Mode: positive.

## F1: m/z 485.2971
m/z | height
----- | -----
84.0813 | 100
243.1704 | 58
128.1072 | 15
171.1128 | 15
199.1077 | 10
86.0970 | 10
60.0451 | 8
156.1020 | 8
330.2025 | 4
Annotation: Ion C23H41N4O7+, likely [M+H]+ of C23H40N4O7; structure open. Likely class: Carboxylic acids and derivatives. Another ion of the same compound would help confirm this. RT = 6.8 min.
Fragment ions: 330.2025: C15H28N3O5+; 243.1704: C12H23N2O3+; 199.1077: C9H15N2O3+; 171.1128: C8H15N2O2+; 156.1020: C8H14NO2+; 128.1072: C7H14NO+; 86.0970: C5H12N+; 84.0813: C5H10N+; 60.0451: C2H6NO+

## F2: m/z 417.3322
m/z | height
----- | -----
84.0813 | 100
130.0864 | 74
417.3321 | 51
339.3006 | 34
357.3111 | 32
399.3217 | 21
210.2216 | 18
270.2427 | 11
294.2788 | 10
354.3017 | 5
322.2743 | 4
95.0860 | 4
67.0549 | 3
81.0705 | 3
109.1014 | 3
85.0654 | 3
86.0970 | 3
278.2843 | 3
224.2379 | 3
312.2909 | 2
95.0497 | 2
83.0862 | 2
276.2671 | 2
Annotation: Ion C22H45N2O5+, likely [M+H]+ of C22H44N2O5; structure open. Likely class: Carboxylic acids and derivatives. RT = 6.5 min.
Fragment ions: 417.3321: C22H45N2O5+ (precursor); 399.3217: C22H43N2O4+ (loss of H2O); 357.3111: C20H41N2O3+ (loss of C2H4O2); 354.3017: C21H40NO3+ (loss of CH5NO2); 339.3006: C20H39N2O2+ (loss of C2H6O3); 322.2743: C20H36NO2+ (loss of C2H9NO3); 270.2427: C16H32NO2+; 210.2216: C14H28N+; 130.0864: C6H12NO2+; 84.0813: C5H10N+

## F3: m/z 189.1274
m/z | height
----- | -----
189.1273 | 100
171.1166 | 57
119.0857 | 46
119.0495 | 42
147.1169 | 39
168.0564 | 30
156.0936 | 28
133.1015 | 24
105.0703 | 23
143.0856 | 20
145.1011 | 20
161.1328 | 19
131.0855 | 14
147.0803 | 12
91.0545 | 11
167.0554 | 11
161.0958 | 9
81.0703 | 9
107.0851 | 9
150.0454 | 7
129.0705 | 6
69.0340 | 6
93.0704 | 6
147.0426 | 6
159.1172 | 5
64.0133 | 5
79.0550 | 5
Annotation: Ion formula C13H17O+; adduct and structure open. RT = 6.7 min.
Fragment ions: 189.1273: C13H17O+ (precursor); 171.1166: C13H15+ (loss of H2O); 161.1328: C12H17+ (loss of CO); 161.0958: C11H13O+ (loss of C2H4); 159.1172: C12H15+ (loss of CH2O); 156.0936: C12H12+•; 147.1169: C11H15+ (loss of C2H2O); 147.0803: C10H11O+ (loss of C3H6); 145.1011: C11H13+ (loss of C2H4O); 143.0856: C11H11+ (loss of C2H6O); 133.1015: C10H13+ (loss of C3H4O); 131.0855: C10H11+ (loss of C3H6O); 129.0705: C10H9+ (loss of C3H8O); 119.0857: C9H11+ (loss of C4H6O); 119.0495: C8H7O+ (loss of C5H10); 107.0851: C8H11+ (loss of C5H6O); 105.0703: C8H9+ (loss of C5H8O); 93.0704: C7H9+ (loss of C6H8O); 91.0545: C7H7+ (loss of C6H10O); 81.0703: C6H9+; 79.0550: C6H7+; 69.0340: C4H5O+

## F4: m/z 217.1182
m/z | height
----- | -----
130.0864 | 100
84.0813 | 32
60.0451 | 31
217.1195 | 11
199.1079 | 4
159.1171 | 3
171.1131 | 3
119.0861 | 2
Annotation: Ion formula C9H17N2O4+; adduct and structure open. Likely class: Carboxylic acids and derivatives. RT = 6.5 min.
Fragment ions: 217.1195: C9H17N2O4+ (precursor); 199.1079: C9H15N2O3+ (loss of H2O); 130.0864: C6H12NO2+ (loss of C3H5NO2); 84.0813: C5H10N+; 60.0451: C2H6NO+

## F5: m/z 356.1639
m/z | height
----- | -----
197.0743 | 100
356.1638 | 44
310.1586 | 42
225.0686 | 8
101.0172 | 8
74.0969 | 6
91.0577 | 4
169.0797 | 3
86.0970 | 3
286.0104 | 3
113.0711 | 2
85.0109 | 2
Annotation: Ion C16H26N3O4S+, likely [M+H]+ of C16H25N3O4S; structure open. Likely class: Carboxylic acids and derivatives. RT = 7.0 min.
Fragment ions: 356.1638: C16H26N3O4S+ (precursor); 310.1586: C15H24N3O2S+ (loss of CH2O2); 197.0743: C9H13N2OS+; 101.0172: C3H5N2S+; 74.0969: C4H12N+

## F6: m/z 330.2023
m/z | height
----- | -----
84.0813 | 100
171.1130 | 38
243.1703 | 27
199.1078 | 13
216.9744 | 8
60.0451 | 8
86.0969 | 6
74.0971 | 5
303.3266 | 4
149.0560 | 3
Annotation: Ion C15H28N3O5+, likely [M+H]+ of C15H27N3O5; structure open. RT = 6.8 min.
Fragment ions: 243.1703: C12H23N2O3+ (loss of C3H5NO2); 199.1078: C9H15N2O3+; 171.1130: C8H15N2O2+; 86.0969: C5H12N+; 84.0813: C5H10N+; 74.0971: C4H12N+; 60.0451: C2H6NO+

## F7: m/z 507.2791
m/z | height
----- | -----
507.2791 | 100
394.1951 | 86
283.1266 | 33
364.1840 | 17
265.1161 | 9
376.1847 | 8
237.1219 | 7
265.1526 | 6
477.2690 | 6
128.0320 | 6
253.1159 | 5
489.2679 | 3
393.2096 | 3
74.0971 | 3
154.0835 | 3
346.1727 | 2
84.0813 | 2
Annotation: Ion C23H40N4NaO7+, likely [M+Na]+ of C23H40N4O7; structure open. Likely class: Carboxylic acids and derivatives. RT = 6.8 min.
Fragment ions: 507.2791: C23H40N4NaO7+ (precursor); 477.2690: C22H38N4NaO6+ (loss of CH2O); 394.1951: C17H29N3NaO6+; 376.1847: C17H27N3NaO5+; 283.1266: C11H20N2NaO5+; 265.1526: C12H22N2NaO3+; 265.1161: C11H18N2NaO4+; 253.1159: C10H18N2NaO4+; 237.1219: C10H18N2NaO3+; 128.0320: C3H7NNaO3+

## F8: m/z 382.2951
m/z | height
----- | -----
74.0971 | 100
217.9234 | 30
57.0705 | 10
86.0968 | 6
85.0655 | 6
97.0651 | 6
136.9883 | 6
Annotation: Ion formula C22H40NO4+; adduct and structure open. RT = 6.9 min.
Fragment ions: 97.0651: C6H9O+; 86.0968: C5H12N+; 85.0655: C5H9O+; 74.0971: C4H12N+; 57.0705: C4H9+

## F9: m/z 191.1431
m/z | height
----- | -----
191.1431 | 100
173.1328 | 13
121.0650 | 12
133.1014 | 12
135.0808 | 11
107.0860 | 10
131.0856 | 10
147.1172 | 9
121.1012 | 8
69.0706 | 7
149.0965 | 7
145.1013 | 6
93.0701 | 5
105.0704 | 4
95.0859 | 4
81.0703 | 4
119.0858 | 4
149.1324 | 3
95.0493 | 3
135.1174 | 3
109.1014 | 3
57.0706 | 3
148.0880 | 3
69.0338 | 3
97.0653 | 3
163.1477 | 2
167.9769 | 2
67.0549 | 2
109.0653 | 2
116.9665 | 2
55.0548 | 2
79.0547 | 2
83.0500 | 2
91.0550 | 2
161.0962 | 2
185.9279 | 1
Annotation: Ion formula C13H19O+; adduct and structure open. RT = 6.5 min.
Fragment ions: 191.1431: C13H19O+ (precursor); 173.1328: C13H17+ (loss of H2O); 163.1477: C12H19+ (loss of CO); 161.0962: C11H13O+ (loss of C2H6); 149.1324: C11H17+ (loss of C2H2O); 149.0965: C10H13O+ (loss of C3H6); 148.0880: C10H12O+•; 147.1172: C11H15+ (loss of C2H4O); 145.1013: C11H13+ (loss of C2H6O); 135.1174: C10H15+ (loss of C3H4O); 135.0808: C9H11O+ (loss of C4H8); 133.1014: C10H13+ (loss of C3H6O); 131.0856: C10H11+ (loss of C3H8O); 121.1012: C9H13+ (loss of C4H6O); 121.0650: C8H9O+ (loss of C5H10); 119.0858: C9H11+ (loss of C4H8O); 109.1014: C8H13+ (loss of C5H6O); 109.0653: C7H9O+ (loss of C6H10); 107.0860: C8H11+ (loss of C5H8O); 105.0704: C8H9+ (loss of C5H10O); 97.0653: C6H9O+ (loss of C7H10); 95.0859: C7H11+ (loss of C6H8O); 95.0493: C6H7O+ (loss of C7H12); 93.0701: C7H9+ (loss of C6H10O); 91.0550: C7H7+; 83.0500: C5H7O+; 81.0703: C6H9+; 79.0547: C6H7+; 69.0706: C5H9+; 69.0338: C4H5O+; 67.0549: C5H7+; 57.0706: C4H9+; 55.0548: C4H7+

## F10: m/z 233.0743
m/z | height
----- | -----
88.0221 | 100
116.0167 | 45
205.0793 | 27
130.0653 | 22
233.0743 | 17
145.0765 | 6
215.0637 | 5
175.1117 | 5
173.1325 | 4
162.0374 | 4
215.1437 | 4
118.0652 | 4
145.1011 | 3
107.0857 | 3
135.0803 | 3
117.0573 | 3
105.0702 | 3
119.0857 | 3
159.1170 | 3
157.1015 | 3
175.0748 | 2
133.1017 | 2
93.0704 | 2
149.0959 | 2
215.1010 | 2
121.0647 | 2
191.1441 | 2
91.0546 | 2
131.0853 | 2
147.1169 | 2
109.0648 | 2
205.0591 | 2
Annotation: Ion C12H13N2OS+, likely [M+H]+ of C12H12N2OS; structure open. RT = 6.8 min.
Structure candidates for C12H12N2OS [M+H]+, most likely first: O=C1NCCSC1c1c[nH]c2ccccc12 (in silico) (8%); O=C1SCCNC1c1c[nH]c2ccccc12 (in silico) (5%); O=CN1CCSC1c1c[nH]c2ccccc12 (in silico) (4%); other (83%)
Fragment ions: 233.0743: C12H13N2OS+ (precursor); 215.0637: C12H11N2S+ (loss of H2O); 205.0793: C11H13N2S+ (loss of CO); 145.0765: C9H9N2+ (loss of C3H4OS); 130.0653: C9H8N+; 116.0167: C4H6NOS+; 88.0221: C3H6NS+

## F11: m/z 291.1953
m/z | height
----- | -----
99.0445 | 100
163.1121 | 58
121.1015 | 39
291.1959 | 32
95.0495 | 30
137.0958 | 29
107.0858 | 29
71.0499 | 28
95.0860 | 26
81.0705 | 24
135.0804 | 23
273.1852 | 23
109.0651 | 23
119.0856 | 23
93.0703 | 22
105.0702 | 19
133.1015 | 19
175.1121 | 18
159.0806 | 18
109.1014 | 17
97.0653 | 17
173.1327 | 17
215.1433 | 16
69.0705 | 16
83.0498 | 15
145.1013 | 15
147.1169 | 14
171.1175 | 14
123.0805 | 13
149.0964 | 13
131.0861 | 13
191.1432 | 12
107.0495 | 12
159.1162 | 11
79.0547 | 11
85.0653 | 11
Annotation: Ion formula C18H27O3+; adduct and structure open. RT = 7.0 min.
Fragment ions: 291.1959: C18H27O3+ (precursor); 273.1852: C18H25O2+ (loss of H2O); 215.1433: C15H19O+ (loss of C3H8O2); 191.1432: C13H19O+; 175.1121: C12H15O+; 173.1327: C13H17+; 171.1175: C13H15+; 163.1121: C11H15O+; 159.1162: C12H15+; 159.0806: C11H11O+; 149.0964: C10H13O+; 147.1169: C11H15+; 145.1013: C11H13+; 137.0958: C9H13O+; 135.0804: C9H11O+; 133.1015: C10H13+; 131.0861: C10H11+; 123.0805: C8H11O+; 121.1015: C9H13+; 119.0856: C9H11+; 109.1014: C8H13+; 109.0651: C7H9O+; 107.0858: C8H11+; 107.0495: C7H7O+; 105.0702: C8H9+; 99.0445: C5H7O2+; 97.0653: C6H9O+; 95.0860: C7H11+; 95.0495: C6H7O+; 93.0703: C7H9+; 85.0653: C5H9O+; 83.0498: C5H7O+; 81.0705: C6H9+; 79.0547: C6H7+; 71.0499: C4H7O+; 69.0705: C5H9+

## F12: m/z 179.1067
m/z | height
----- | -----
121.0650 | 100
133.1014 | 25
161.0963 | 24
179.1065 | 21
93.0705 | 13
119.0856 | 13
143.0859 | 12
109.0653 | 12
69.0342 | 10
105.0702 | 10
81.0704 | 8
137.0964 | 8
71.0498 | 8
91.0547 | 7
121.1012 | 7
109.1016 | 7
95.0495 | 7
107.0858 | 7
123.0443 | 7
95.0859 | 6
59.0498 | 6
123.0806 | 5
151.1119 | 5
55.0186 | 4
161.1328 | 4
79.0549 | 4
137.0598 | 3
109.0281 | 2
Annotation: Ion formula C11H15O2+; adduct and structure open. RT = 6.9 min.
Fragment ions: 179.1065: C11H15O2+ (precursor); 161.0963: C11H13O+ (loss of H2O); 151.1119: C10H15O+ (loss of CO); 143.0859: C11H11+ (loss of 2 H2O); 137.0964: C9H13O+ (loss of C2H2O); 133.1014: C10H13+ (loss of CH2O2); 123.0806: C8H11O+ (loss of C3H4O); 123.0443: C7H7O2+ (loss of C4H8); 121.1012: C9H13+ (loss of C2H2O2); 121.0650: C8H9O+ (loss of C3H6O); 119.0856: C9H11+ (loss of C2H4O2); 109.1016: C8H13+ (loss of C3H2O2); 109.0653: C7H9O+ (loss of C4H6O); 107.0858: C8H11+ (loss of C3H4O2); 105.0702: C8H9+ (loss of C3H6O2); 95.0859: C7H11+ (loss of C4H4O2); 95.0495: C6H7O+ (loss of C5H8O); 93.0705: C7H9+ (loss of C4H6O2); 91.0547: C7H7+ (loss of C4H8O2); 81.0704: C6H9+ (loss of C5H6O2); 79.0549: C6H7+; 71.0498: C4H7O+; 69.0342: C4H5O+; 59.0498: C3H7O+; 55.0186: C3H3O+

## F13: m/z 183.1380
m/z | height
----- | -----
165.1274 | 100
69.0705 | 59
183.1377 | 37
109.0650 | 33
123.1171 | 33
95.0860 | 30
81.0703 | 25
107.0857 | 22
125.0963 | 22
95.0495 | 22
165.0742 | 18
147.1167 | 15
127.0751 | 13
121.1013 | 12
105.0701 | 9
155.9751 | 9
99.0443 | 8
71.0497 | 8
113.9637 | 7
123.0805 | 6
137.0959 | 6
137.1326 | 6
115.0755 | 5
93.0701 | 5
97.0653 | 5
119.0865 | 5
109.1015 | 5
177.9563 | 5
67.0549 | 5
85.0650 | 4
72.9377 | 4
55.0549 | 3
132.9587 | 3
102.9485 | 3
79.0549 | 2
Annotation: Ion formula C11H19O2+; adduct and structure open. Another ion of the same compound would help confirm this. RT = 6.5 min.
Fragment ions: 183.1377: C11H19O2+ (precursor); 165.1274: C11H17O+ (loss of H2O); 147.1167: C11H15+ (loss of 2 H2O); 137.1326: C10H17+ (loss of CH2O2); 137.0959: C9H13O+ (loss of C2H6O); 127.0751: C7H11O2+ (loss of C4H8); 125.0963: C8H13O+ (loss of C3H6O); 123.1171: C9H15+ (loss of C2H4O2); 123.0805: C8H11O+ (loss of C3H8O); 121.1013: C9H13+ (loss of C2H6O2); 119.0865: C9H11+ (loss of C2H8O2); 115.0755: C6H11O2+ (loss of C5H8); 109.1015: C8H13+ (loss of C3H6O2); 109.0650: C7H9O+ (loss of C4H10O); 107.0857: C8H11+ (loss of C3H8O2); 105.0701: C8H9+ (loss of C3H10O2); 99.0443: C5H7O2+ (loss of C6H12); 97.0653: C6H9O+ (loss of C5H10O); 95.0860: C7H11+ (loss of C4H8O2); 95.0495: C6H7O+ (loss of C5H12O); 93.0701: C7H9+ (loss of C4H10O2); 81.0703: C6H9+; 71.0497: C4H7O+; 69.0705: C5H9+; 67.0549: C5H7+

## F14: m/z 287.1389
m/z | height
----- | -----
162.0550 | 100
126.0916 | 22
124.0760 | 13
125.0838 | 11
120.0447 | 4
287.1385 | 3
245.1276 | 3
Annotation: Ion formula C16H19N2O3+; adduct and structure open. RT = 6.7 min.
Fragment ions: 287.1385: C16H19N2O3+ (precursor); 162.0550: C9H8NO2+; 126.0916: C7H12NO+; 124.0760: C7H10NO+; 120.0447: C7H6NO+

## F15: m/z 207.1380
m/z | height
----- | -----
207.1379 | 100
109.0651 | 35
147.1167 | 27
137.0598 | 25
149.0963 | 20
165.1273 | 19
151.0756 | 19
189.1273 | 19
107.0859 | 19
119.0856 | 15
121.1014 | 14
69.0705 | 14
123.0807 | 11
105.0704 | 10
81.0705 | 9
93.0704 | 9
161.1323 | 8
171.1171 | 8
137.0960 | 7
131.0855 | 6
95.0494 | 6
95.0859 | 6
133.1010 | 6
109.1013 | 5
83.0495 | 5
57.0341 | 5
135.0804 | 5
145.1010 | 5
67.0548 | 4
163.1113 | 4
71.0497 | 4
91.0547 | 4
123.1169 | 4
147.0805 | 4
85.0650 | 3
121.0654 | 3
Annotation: Ion formula C13H19O2+; adduct and structure open. RT = 6.7 min.
Fragment ions: 207.1379: C13H19O2+ (precursor); 189.1273: C13H17O+ (loss of H2O); 171.1171: C13H15+ (loss of 2 H2O); 165.1273: C11H17O+ (loss of C2H2O); 163.1113: C11H15O+ (loss of C2H4O); 161.1323: C12H17+ (loss of CH2O2); 151.0756: C9H11O2+ (loss of C4H8); 149.0963: C10H13O+ (loss of C3H6O); 147.1167: C11H15+ (loss of C2H4O2); 147.0805: C10H11O+ (loss of C3H8O); 145.1010: C11H13+ (loss of C2H6O2); 137.0960: C9H13O+ (loss of C4H6O); 137.0598: C8H9O2+ (loss of C5H10); 135.0804: C9H11O+ (loss of C4H8O); 133.1010: C10H13+ (loss of C3H6O2); 131.0855: C10H11+ (loss of C3H8O2); 123.1169: C9H15+ (loss of C4H4O2); 123.0807: C8H11O+ (loss of C5H8O); 121.1014: C9H13+ (loss of C4H6O2); 121.0654: C8H9O+ (loss of C5H10O); 119.0856: C9H11+ (loss of C4H8O2); 109.1013: C8H13+ (loss of C5H6O2); 109.0651: C7H9O+ (loss of C6H10O); 107.0859: C8H11+; 105.0704: C8H9+; 95.0859: C7H11+; 95.0494: C6H7O+; 93.0704: C7H9+; 91.0547: C7H7+; 85.0650: C5H9O+; 83.0495: C5H7O+; 81.0705: C6H9+; 71.0497: C4H7O+; 69.0705: C5H9+; 67.0548: C5H7+; 57.0341: C3H5O+

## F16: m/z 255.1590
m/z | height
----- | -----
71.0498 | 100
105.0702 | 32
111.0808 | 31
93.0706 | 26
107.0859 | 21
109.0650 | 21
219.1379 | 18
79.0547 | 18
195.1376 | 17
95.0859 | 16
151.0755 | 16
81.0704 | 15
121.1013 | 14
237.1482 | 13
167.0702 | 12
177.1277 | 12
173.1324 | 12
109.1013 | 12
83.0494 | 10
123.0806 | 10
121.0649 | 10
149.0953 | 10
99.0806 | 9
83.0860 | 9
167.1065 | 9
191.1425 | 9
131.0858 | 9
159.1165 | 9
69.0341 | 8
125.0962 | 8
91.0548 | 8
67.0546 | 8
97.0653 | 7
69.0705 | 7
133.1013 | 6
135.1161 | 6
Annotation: Ion C14H23O4+, likely [M+H]+ of C14H22O4; structure open. RT = 6.6 min.
Fragment ions: 237.1482: C14H21O3+ (loss of H2O); 219.1379: C14H19O2+ (loss of 2 H2O); 195.1376: C12H19O2+ (loss of C2H4O2); 191.1425: C13H19O+ (loss of CH2O2 + H2O); 177.1277: C12H17O+ (loss of C2H6O3); 173.1324: C13H17+ (loss of CH6O4); 167.1065: C10H15O2+ (loss of C4H8O2); 167.0702: C9H11O3+ (loss of C5H12O); 159.1165: C12H15+ (loss of C2H8O4); 151.0755: C9H11O2+; 133.1013: C10H13+; 131.0858: C10H11+; 125.0962: C8H13O+; 123.0806: C8H11O+; 121.1013: C9H13+; 121.0649: C8H9O+; 111.0808: C7H11O+; 109.1013: C8H13+; 109.0650: C7H9O+; 107.0859: C8H11+; 105.0702: C8H9+; 99.0806: C6H11O+; 97.0653: C6H9O+; 95.0859: C7H11+; 93.0706: C7H9+; 91.0548: C7H7+; 83.0860: C6H11+; 83.0494: C5H7O+; 81.0704: C6H9+; 79.0547: C6H7+; 71.0498: C4H7O+; 69.0705: C5H9+; 69.0341: C4H5O+; 67.0546: C5H7+

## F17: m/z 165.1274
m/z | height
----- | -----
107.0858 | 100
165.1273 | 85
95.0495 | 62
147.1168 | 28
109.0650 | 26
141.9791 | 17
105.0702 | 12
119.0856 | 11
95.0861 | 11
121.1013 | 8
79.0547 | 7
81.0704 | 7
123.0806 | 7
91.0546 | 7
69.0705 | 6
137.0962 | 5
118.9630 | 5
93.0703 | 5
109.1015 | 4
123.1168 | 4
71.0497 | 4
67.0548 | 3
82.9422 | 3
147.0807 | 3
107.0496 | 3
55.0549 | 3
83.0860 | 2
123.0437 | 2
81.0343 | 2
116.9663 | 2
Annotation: Ion formula C11H17O+; adduct and structure open. Co-elutes with F13, which gives this ion as a fragment: possibly formed in the source. RT = 6.5 min.
Fragment ions: 165.1273: C11H17O+ (precursor); 147.1168: C11H15+ (loss of H2O); 137.0962: C9H13O+ (loss of C2H4); 123.1168: C9H15+ (loss of C2H2O); 123.0806: C8H11O+ (loss of C3H6); 121.1013: C9H13+ (loss of C2H4O); 119.0856: C9H11+ (loss of C2H6O); 109.1015: C8H13+ (loss of C3H4O); 109.0650: C7H9O+ (loss of C4H8); 107.0858: C8H11+ (loss of C3H6O); 105.0702: C8H9+ (loss of C3H8O); 95.0861: C7H11+ (loss of C4H6O); 95.0495: C6H7O+ (loss of C5H10); 93.0703: C7H9+ (loss of C4H8O); 91.0546: C7H7+ (loss of C4H10O); 81.0704: C6H9+ (loss of C5H8O); 79.0547: C6H7+ (loss of C5H10O); 69.0705: C5H9+ (loss of C6H8O)

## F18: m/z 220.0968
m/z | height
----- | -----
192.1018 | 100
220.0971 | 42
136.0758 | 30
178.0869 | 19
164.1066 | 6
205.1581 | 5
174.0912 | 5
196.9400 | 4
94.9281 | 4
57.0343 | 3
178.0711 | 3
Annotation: Ion formula C12H14NO3+; adduct and structure open. RT = 6.5 min.
Fragment ions: 220.0971: C12H14NO3+ (precursor); 192.1018: C11H14NO2+ (loss of CO); 178.0869: C10H12NO2+ (loss of C2H2O); 174.0912: C11H12NO+ (loss of CH2O2); 164.1066: C10H14NO+ (loss of C2O2); 136.0758: C8H10NO+ (loss of C4H4O2)

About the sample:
Source: Nostoc punctiforme PCC 73102
Mass spectrometer: Q Exactive HF
Extract: solid-phase extraction of supernatant
Method: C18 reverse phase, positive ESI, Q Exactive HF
Material: culture supernatant (SPE)
Data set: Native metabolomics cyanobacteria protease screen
